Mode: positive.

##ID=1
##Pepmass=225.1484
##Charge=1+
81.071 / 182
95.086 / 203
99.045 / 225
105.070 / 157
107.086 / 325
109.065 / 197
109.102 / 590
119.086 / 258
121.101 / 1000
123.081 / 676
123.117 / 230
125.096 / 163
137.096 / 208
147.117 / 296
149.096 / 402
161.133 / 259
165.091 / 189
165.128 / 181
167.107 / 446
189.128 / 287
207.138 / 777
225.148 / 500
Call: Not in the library, but it fragments like 7-methylidene-10-oxo-4-propan-2-ylundec-5-enoic acid (C=C(C=CC(CCC(=O)O)C(C)C)CCC(C)=O) offset by -28.0313 = -C2H4. Likely C13H20O3, observed as [M+H]+. The scaffold is a hypothesis. RT 384 s.
Peaks: 225.148 C13H21O3+ (precursor) | 207.138 C13H19O2+ loss of H2O | 189.128 C13H17O+ loss of 2 H2O | 167.107 C10H15O2+ loss of C3H6O | 165.128 C11H17O+ loss of C2H4O2 | 165.091 C10H13O2+ loss of C3H8O | 161.133 C12H17+ loss of CH2O2 + H2O | 149.096 C10H13O+ loss of C3H8O2 | 147.117 C11H15+ loss of C2H6O3 | 137.096 C9H13O+ loss of C4H8O2 | 123.081 C8H11O+ loss of C5H10O2 | 119.086 C9H11+ loss of C4H10O3 | 109.102 C8H13+ loss of C5H8O3 | 109.065 C7H9O+ loss of C6H12O2 | 107.086 C8H11+ loss of C5H10O3 | 105.070 C8H9+ loss of C5H12O3 | 99.045 C5H7O2+ loss of C8H14O | 95.086 C7H11+ loss of C6H10O3 | 81.071 C6H9+ loss of C7H12O3

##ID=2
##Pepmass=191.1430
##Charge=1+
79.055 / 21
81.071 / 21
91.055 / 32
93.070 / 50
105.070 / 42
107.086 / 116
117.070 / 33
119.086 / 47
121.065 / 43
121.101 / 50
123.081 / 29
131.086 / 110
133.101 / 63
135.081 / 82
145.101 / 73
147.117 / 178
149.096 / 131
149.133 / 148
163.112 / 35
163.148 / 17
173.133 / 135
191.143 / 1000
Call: Ion formula C13H19O+; adduct and structure open. Confidence 1.00. RT 370 s.
Peaks: 191.143 C13H19O+ (precursor) | 173.133 C13H17+ loss of H2O | 163.148 C12H19+ loss of CO | 163.112 C11H15O+ loss of C2H4 | 149.133 C11H17+ loss of C2H2O | 149.096 C10H13O+ loss of C3H6 | 147.117 C11H15+ loss of C2H4O | 135.081 C9H11O+ loss of C4H8 | 123.081 C8H11O+ loss of C5H8 | 121.065 C8H9O+ loss of C5H10 | 119.086 C9H11+ loss of C4H8O | 117.070 C9H9+ loss of C4H10O | 107.086 C8H11+ loss of C5H8O | 105.070 C8H9+ loss of C5H10O | 93.070 C7H9+ loss of C6H10O | 91.055 C7H7+ loss of C6H12O | 81.071 C6H9+ loss of C7H10O | 79.055 C6H7+ loss of C7H12O

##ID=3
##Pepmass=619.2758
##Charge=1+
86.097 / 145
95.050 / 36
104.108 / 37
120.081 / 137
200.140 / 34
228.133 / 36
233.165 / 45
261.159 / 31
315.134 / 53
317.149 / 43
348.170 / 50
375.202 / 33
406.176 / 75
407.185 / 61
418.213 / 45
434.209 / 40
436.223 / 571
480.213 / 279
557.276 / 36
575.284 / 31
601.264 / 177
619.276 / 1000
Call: Likely formula C33H38N4O8 ([M+H]+, ion C33H39N4O8+). Confidence 0.98. RT 377 s.
Peaks: 619.276 C33H39N4O8+ (precursor) | 557.276 C32H37N4O5+ loss of CH2O3 | 480.213 C26H30N3O6+ loss of C7H9NO2 | 436.223 C25H30N3O4+ loss of C8H9NO4 | 434.209 C25H28N3O4+ loss of C8H11NO4 | 418.213 C25H28N3O3+ | 406.176 C23H24N3O4+ | 348.170 C21H22N3O2+ | 317.149 C17H21N2O4+ | 315.134 C17H19N2O4+ | 261.159 C15H21N2O2+ | 233.165 C14H21N2O+ | 200.140 C9H18N3O2+ | 120.081 C8H10N+ | 104.108 C5H14NO+ | 95.050 C6H7O+ | 86.097 C5H12N+

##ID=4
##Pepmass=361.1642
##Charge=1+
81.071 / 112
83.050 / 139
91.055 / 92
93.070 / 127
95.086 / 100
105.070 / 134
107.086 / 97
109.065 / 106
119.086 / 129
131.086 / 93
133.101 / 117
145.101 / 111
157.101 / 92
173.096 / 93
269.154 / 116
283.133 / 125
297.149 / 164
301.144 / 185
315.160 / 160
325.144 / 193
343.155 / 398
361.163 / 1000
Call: Ion formula C20H25O6+; adduct and structure open. Confidence 0.94. RT 383 s.
Peaks: 361.163 C20H25O6+ (precursor) | 343.155 C20H23O5+ loss of H2O | 325.144 C20H21O4+ loss of 2 H2O | 315.160 C19H23O4+ loss of CH2O2 | 301.144 C18H21O4+ loss of C2H4O2 | 297.149 C19H21O3+ loss of CH2O2 + H2O | 283.133 C18H19O3+ loss of C2H6O3 | 269.154 C18H21O2+ loss of C2H4O4 | 173.096 C12H13O+ loss of C8H12O5 | 157.101 C12H13+ | 119.086 C9H11+ | 109.065 C7H9O+ | 107.086 C8H11+ | 105.070 C8H9+ | 95.086 C7H11+ | 93.070 C7H9+ | 91.055 C7H7+ | 83.050 C5H7O+ | 81.071 C6H9+

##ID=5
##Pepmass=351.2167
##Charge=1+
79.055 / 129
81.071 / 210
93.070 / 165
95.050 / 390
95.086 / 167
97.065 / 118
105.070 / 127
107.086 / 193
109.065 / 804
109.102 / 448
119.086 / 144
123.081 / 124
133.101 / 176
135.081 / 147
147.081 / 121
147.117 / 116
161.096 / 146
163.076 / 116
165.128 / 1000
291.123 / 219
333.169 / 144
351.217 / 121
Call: Ion formula C20H31O5+; adduct and structure open. Confidence 1.00. RT 364 s.
Peaks: 351.217 C20H31O5+ (precursor) | 165.128 C11H17O+ loss of C9H14O4 | 163.076 C10H11O2+ loss of C10H20O3 | 161.096 C11H13O+ loss of C9H18O4 | 147.117 C11H15+ | 147.081 C10H11O+ | 135.081 C9H11O+ | 123.081 C8H11O+ | 119.086 C9H11+ | 109.102 C8H13+ | 109.065 C7H9O+ | 107.086 C8H11+ | 105.070 C8H9+ | 97.065 C6H9O+ | 95.086 C7H11+ | 95.050 C6H7O+ | 93.070 C7H9+ | 81.071 C6H9+ | 79.055 C6H7+

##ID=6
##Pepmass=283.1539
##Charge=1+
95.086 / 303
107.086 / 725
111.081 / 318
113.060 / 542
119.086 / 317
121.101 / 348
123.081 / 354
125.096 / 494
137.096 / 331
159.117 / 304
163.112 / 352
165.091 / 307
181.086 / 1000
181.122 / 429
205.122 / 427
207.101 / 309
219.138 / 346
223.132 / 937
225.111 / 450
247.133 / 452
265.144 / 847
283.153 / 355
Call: Ion formula C15H23O5+; adduct and structure open. Confidence 1.00. RT 386 s.
Peaks: 283.153 C15H23O5+ (precursor) | 265.144 C15H21O4+ loss of H2O | 247.133 C15H19O3+ loss of 2 H2O | 223.132 C13H19O3+ loss of C2H4O2 | 219.138 C14H19O2+ loss of CH2O2 + H2O | 207.101 C12H15O3+ loss of C3H8O2 | 205.122 C13H17O2+ loss of C2H6O3 | 181.122 C11H17O2+ loss of C4H6O3 | 181.086 C10H13O3+ loss of C5H10O2 | 165.091 C10H13O2+ loss of C5H10O3 | 163.112 C11H15O+ loss of C4H8O4 | 159.117 C12H15+ loss of C3H8O5 | 137.096 C9H13O+ loss of C6H10O4 | 125.096 C8H13O+ loss of C7H10O4 | 123.081 C8H11O+ loss of C7H12O4 | 119.086 C9H11+ loss of C6H12O5 | 113.060 C6H9O2+ loss of C9H14O3 | 111.081 C7H11O+ loss of C8H12O4 | 107.086 C8H11+ loss of C7H12O5 | 95.086 C7H11+ loss of C8H12O5

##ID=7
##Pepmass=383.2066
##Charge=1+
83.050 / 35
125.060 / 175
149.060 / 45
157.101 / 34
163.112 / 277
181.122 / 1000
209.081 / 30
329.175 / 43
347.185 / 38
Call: Ion formula probably C20H31O7+. Confidence 0.81. RT 368 s.
Peaks: 329.175 C20H25O4+ loss of 3 H2O | 181.122 C11H17O2+ | 163.112 C11H15O+ | 149.060 C9H9O2+ | 125.060 C7H9O2+

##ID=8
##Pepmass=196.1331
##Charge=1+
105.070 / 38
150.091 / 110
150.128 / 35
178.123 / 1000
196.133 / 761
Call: Ion formula C11H18NO2+; adduct and structure open. Confidence 1.00. RT 366 s.
Peaks: 196.133 C11H18NO2+ (precursor) | 178.123 C11H16NO+ loss of H2O | 150.091 C9H12NO+ loss of C2H6O

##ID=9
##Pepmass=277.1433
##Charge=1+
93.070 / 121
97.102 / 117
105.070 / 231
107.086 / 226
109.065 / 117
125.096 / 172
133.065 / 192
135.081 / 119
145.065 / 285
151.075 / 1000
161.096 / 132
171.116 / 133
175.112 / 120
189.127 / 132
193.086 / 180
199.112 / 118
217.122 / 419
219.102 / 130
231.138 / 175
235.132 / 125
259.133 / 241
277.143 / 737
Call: Ion formula C16H21O4+; adduct and structure open. Confidence 0.99. RT 382 s.
Peaks: 277.143 C16H21O4+ (precursor) | 259.133 C16H19O3+ loss of H2O | 231.138 C15H19O2+ loss of CH2O2 | 219.102 C13H15O3+ loss of C3H6O | 217.122 C14H17O2+ loss of C2H4O2 | 199.112 C14H15O+ loss of C2H6O3 | 193.086 C11H13O3+ loss of C5H8O | 189.127 C13H17O+ loss of C3H4O3 | 175.112 C12H15O+ loss of C4H6O3 | 171.116 C13H15+ loss of C3H6O4 | 161.096 C11H13O+ loss of C5H8O3 | 151.075 C9H11O2+ loss of C7H10O2 | 145.065 C10H9O+ loss of C6H12O3 | 135.081 C9H11O+ loss of C7H10O3 | 133.065 C9H9O+ loss of C7H12O3 | 125.096 C8H13O+ loss of C8H8O3 | 109.065 C7H9O+ loss of C9H12O3 | 107.086 C8H11+ loss of C8H10O4 | 105.070 C8H9+ loss of C8H12O4 | 97.102 C7H13+ loss of C9H8O4 | 93.070 C7H9+ loss of C9H12O4

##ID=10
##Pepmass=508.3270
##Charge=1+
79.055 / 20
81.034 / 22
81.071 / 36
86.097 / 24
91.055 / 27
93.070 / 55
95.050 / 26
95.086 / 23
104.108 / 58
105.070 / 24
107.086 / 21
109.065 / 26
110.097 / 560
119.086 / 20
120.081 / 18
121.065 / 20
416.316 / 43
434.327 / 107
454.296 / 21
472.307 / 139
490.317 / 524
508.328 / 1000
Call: Ion formula C28H46NO7+; adduct and structure open. Confidence 1.00. RT 377 s.
Peaks: 508.328 C28H46NO7+ (precursor) | 490.317 C28H44NO6+ loss of H2O | 472.307 C28H42NO5+ loss of 2 H2O | 434.327 C26H44NO4+ loss of C2H2O3 | 416.316 C26H42NO3+ loss of C2H4O4 | 110.097 C7H12N+ | 109.065 C7H9O+ | 105.070 C8H9+ | 104.108 C5H14NO+ | 95.086 C7H11+ | 95.050 C6H7O+ | 93.070 C7H9+ | 91.055 C7H7+ | 86.097 C5H12N+ | 81.071 C6H9+ | 81.034 C5H5O+

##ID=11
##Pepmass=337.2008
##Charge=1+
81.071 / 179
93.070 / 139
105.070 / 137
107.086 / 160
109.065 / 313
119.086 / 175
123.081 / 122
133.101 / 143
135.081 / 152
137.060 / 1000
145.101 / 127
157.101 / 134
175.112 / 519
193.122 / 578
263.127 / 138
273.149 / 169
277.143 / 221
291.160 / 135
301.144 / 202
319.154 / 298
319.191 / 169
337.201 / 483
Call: Ion formula probably C19H29O5+. Confidence 0.80. RT 390 s.
Peaks: 337.201 C19H29O5+ (precursor) | 319.191 C19H27O4+ loss of H2O | 291.160 C17H23O4+ loss of C2H6O | 277.143 C16H21O4+ loss of C3H8O | 273.149 C17H21O3+ loss of C2H8O2 | 263.127 C15H19O4+ loss of C4H10O | 193.122 C12H17O2+ loss of C7H12O3 | 175.112 C12H15O+ loss of C7H14O4 | 157.101 C12H13+ loss of C7H16O5 | 137.060 C8H9O2+ | 135.081 C9H11O+ | 123.081 C8H11O+ | 119.086 C9H11+ | 109.065 C7H9O+ | 107.086 C8H11+ | 105.070 C8H9+ | 93.070 C7H9+ | 81.071 C6H9+

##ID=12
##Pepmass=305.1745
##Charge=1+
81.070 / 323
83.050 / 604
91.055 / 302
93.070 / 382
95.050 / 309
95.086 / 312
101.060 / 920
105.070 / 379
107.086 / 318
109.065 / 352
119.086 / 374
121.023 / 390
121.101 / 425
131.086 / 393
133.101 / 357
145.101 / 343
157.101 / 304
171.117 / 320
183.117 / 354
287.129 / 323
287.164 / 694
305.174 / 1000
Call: Ion formula C18H25O4+; adduct and structure open. Confidence 0.99. RT 390 s.
Peaks: 305.174 C18H25O4+ (precursor) | 287.164 C18H23O3+ loss of H2O | 183.117 C14H15+ loss of C4H10O4 | 171.117 C13H15+ loss of C5H10O4 | 157.101 C12H13+ loss of C6H12O4 | 119.086 C9H11+ loss of C9H14O4 | 109.065 C7H9O+ loss of C11H16O3 | 107.086 C8H11+ loss of C10H14O4 | 105.070 C8H9+ | 101.060 C5H9O2+ | 95.086 C7H11+ | 95.050 C6H7O+ | 93.070 C7H9+ | 91.055 C7H7+ | 83.050 C5H7O+ | 81.070 C6H9+

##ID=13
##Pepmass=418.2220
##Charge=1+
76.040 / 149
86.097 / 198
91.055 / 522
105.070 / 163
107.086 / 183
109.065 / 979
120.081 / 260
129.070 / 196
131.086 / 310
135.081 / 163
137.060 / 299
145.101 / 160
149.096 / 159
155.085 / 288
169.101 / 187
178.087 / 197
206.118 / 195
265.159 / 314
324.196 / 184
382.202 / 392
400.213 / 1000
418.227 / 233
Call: Ion formula C23H32NO6+; adduct and structure open. Confidence 0.99. RT 391 s.
Peaks: 418.227 C23H32NO6+ (precursor) | 400.213 C23H30NO5+ loss of H2O | 382.202 C23H28NO4+ loss of 2 H2O | 324.196 C21H26NO2+ loss of C2H6O4 | 265.159 C19H21O+ loss of C4H11NO5 | 206.118 C12H16NO2+ | 178.087 C10H12NO2+ | 169.101 C13H13+ | 155.085 C12H11+ | 149.096 C10H13O+ | 137.060 C8H9O2+ | 135.081 C9H11O+ | 129.070 C10H9+ | 120.081 C8H10N+ | 109.065 C7H9O+ | 107.086 C8H11+ | 105.070 C8H9+ | 91.055 C7H7+ | 86.097 C5H12N+ | 76.040 C2H6NO2+

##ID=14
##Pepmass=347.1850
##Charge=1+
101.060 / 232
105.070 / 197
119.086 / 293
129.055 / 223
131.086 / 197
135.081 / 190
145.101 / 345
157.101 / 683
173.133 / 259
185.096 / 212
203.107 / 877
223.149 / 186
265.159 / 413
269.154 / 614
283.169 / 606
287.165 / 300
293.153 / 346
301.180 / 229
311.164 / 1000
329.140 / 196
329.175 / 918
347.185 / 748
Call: Ion formula C20H27O5+; adduct and structure open. Confidence 1.00. RT 365 s.
Peaks: 347.185 C20H27O5+ (precursor) | 329.175 C20H25O4+ loss of H2O | 311.164 C20H23O3+ loss of 2 H2O | 301.180 C19H25O3+ loss of CH2O2 | 293.153 C20H21O2+ loss of 3 H2O | 287.165 C18H23O3+ loss of C2H4O2 | 283.169 C19H23O2+ loss of CH2O2 + H2O | 269.154 C18H21O2+ loss of C2H6O3 | 265.159 C19H21O+ loss of CH6O4 | 223.149 C17H19+ loss of C3H8O5 | 203.107 C13H15O2+ loss of C7H12O3 | 185.096 C13H13O+ loss of C7H14O4 | 173.133 C13H17+ loss of C7H10O5 | 157.101 C12H13+ loss of C8H14O5 | 135.081 C9H11O+ | 129.055 C6H9O3+ | 119.086 C9H11+ | 105.070 C8H9+ | 101.060 C5H9O2+

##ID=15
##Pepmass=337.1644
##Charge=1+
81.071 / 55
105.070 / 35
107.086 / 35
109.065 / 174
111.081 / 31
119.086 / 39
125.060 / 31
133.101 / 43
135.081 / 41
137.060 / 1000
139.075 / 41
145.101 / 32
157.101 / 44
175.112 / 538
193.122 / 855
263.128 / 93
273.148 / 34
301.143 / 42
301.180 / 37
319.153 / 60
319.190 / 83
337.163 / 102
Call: Likely formula C18H24O6 ([M+H]+, ion C18H25O6+). Confidence 0.77. RT 377 s.
Peaks: 337.163 C18H25O6+ (precursor) | 301.143 C18H21O4+ loss of 2 H2O | 263.128 C15H19O4+ loss of C3H6O2 | 193.122 C12H17O2+ loss of C6H8O4 | 175.112 C12H15O+ loss of C6H10O5 | 157.101 C12H13+ loss of C6H12O6 | 139.075 C8H11O2+ loss of C10H14O4 | 137.060 C8H9O2+ | 135.081 C9H11O+ | 109.065 C7H9O+ | 81.071 C6H9+

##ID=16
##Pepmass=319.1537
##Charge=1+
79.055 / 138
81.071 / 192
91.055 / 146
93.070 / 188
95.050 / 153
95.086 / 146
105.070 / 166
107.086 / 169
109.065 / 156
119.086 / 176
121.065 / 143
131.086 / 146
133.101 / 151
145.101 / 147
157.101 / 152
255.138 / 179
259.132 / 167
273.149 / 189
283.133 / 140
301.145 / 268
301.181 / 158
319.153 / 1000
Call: Ion formula C18H23O5+; adduct and structure open. Confidence 1.00. RT 383 s.
Peaks: 319.153 C18H23O5+ (precursor) | 301.145 C18H21O4+ loss of H2O | 283.133 C18H19O3+ loss of 2 H2O | 273.149 C17H21O3+ loss of CH2O2 | 255.138 C17H19O2+ loss of CH2O2 + H2O | 157.101 C12H13+ loss of C6H10O5 | 121.065 C8H9O+ loss of C10H14O4 | 119.086 C9H11+ | 109.065 C7H9O+ | 107.086 C8H11+ | 105.070 C8H9+ | 95.086 C7H11+ | 95.050 C6H7O+ | 93.070 C7H9+ | 91.055 C7H7+ | 81.071 C6H9+ | 79.055 C6H7+

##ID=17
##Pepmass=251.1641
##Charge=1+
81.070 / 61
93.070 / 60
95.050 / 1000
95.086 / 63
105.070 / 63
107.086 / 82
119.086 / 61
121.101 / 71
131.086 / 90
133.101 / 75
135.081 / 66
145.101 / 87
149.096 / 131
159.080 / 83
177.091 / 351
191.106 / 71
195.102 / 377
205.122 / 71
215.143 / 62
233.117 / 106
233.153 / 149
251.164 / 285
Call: Ion formula C15H23O3+; adduct and structure open. Confidence 1.00. RT 376 s.
Peaks: 251.164 C15H23O3+ (precursor) | 233.153 C15H21O2+ loss of H2O | 215.143 C15H19O+ loss of 2 H2O | 205.122 C13H17O2+ loss of C2H6O | 195.102 C11H15O3+ loss of C4H8 | 191.106 C12H15O2+ loss of C3H8O | 177.091 C11H13O2+ loss of C4H10O | 149.096 C10H13O+ loss of C5H10O2 | 135.081 C9H11O+ loss of C6H12O2 | 119.086 C9H11+ loss of C6H12O3 | 107.086 C8H11+ loss of C7H12O3 | 105.070 C8H9+ loss of C7H14O3 | 95.086 C7H11+ loss of C8H12O3 | 95.050 C6H7O+ loss of C9H16O2 | 93.070 C7H9+ loss of C8H14O3 | 81.070 C6H9+ loss of C9H14O3

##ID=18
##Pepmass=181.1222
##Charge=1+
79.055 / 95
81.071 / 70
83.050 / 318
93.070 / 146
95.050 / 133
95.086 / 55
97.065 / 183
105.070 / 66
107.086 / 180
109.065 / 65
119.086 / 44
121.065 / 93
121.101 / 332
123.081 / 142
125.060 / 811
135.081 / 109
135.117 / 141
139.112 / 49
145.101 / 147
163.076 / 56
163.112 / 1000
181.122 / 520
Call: Ion formula C11H17O2+; adduct and structure open. Confidence 1.00. RT 368 s.
Peaks: 181.122 C11H17O2+ (precursor) | 163.112 C11H15O+ loss of H2O | 139.112 C9H15O+ loss of C2H2O | 135.117 C10H15+ loss of CH2O2 | 135.081 C9H11O+ loss of C2H6O | 125.060 C7H9O2+ loss of C4H8 | 123.081 C8H11O+ loss of C3H6O | 121.065 C8H9O+ loss of C3H8O | 119.086 C9H11+ loss of C2H6O2 | 109.065 C7H9O+ loss of C4H8O | 107.086 C8H11+ loss of C3H6O2 | 105.070 C8H9+ loss of C3H8O2 | 97.065 C6H9O+ loss of C5H8O | 95.086 C7H11+ loss of C4H6O2 | 95.050 C6H7O+ loss of C5H10O | 93.070 C7H9+ loss of C4H8O2 | 83.050 C5H7O+ loss of C6H10O | 81.071 C6H9+ loss of C5H8O2 | 79.055 C6H7+ loss of C5H10O2

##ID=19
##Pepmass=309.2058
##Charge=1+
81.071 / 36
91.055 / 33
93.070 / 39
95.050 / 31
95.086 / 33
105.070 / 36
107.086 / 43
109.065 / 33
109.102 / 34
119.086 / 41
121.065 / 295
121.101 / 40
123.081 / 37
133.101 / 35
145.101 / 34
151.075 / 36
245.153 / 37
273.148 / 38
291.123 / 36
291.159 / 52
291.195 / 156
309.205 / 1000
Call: Ion formula C18H29O4+; adduct and structure open. Confidence 0.99. RT 376 s.
Peaks: 309.205 C18H29O4+ (precursor) | 291.195 C18H27O3+ loss of H2O | 245.153 C16H21O2+ loss of C2H8O2 | 151.075 C9H11O2+ loss of C9H18O2 | 123.081 C8H11O+ loss of C10H18O3 | 121.065 C8H9O+ loss of C10H20O3 | 119.086 C9H11+ loss of C9H18O4 | 109.102 C8H13+ | 109.065 C7H9O+ | 107.086 C8H11+ | 105.070 C8H9+ | 95.086 C7H11+ | 95.050 C6H7O+ | 93.070 C7H9+ | 91.055 C7H7+ | 81.071 C6H9+

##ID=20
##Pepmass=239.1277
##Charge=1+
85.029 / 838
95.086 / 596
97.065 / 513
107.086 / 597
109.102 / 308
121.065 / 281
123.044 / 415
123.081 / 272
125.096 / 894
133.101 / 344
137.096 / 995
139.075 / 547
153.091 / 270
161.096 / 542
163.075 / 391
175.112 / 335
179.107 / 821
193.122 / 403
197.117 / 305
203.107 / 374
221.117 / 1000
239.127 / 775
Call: Likely formula C13H18O4 ([M+H]+, ion C13H19O4+). Confidence 0.96. RT 381 s.
Peaks: 239.127 C13H19O4+ (precursor) | 221.117 C13H17O3+ loss of H2O | 203.107 C13H15O2+ loss of 2 H2O | 197.117 C11H17O3+ loss of C2H2O | 193.122 C12H17O2+ loss of CH2O2 | 179.107 C11H15O2+ loss of C2H4O2 | 175.112 C12H15O+ loss of CH2O2 + H2O | 163.075 C10H11O2+ loss of C3H8O2 | 161.096 C11H13O+ loss of C2H6O3 | 153.091 C9H13O2+ loss of C4H6O2 | 139.075 C8H11O2+ loss of C5H8O2 | 137.096 C9H13O+ loss of C4H6O3 | 125.096 C8H13O+ loss of C5H6O3 | 123.081 C8H11O+ loss of C5H8O3 | 123.044 C7H7O2+ loss of C6H12O2 | 121.065 C8H9O+ loss of C5H10O3 | 109.102 C8H13+ loss of C5H6O4 | 107.086 C8H11+ loss of C5H8O4 | 97.065 C6H9O+ loss of C7H10O3 | 95.086 C7H11+ loss of C6H8O4 | 85.029 C4H5O2+ loss of C9H14O2

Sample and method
Source given for the study: environmental samples
Instrument: Q Exactive
Study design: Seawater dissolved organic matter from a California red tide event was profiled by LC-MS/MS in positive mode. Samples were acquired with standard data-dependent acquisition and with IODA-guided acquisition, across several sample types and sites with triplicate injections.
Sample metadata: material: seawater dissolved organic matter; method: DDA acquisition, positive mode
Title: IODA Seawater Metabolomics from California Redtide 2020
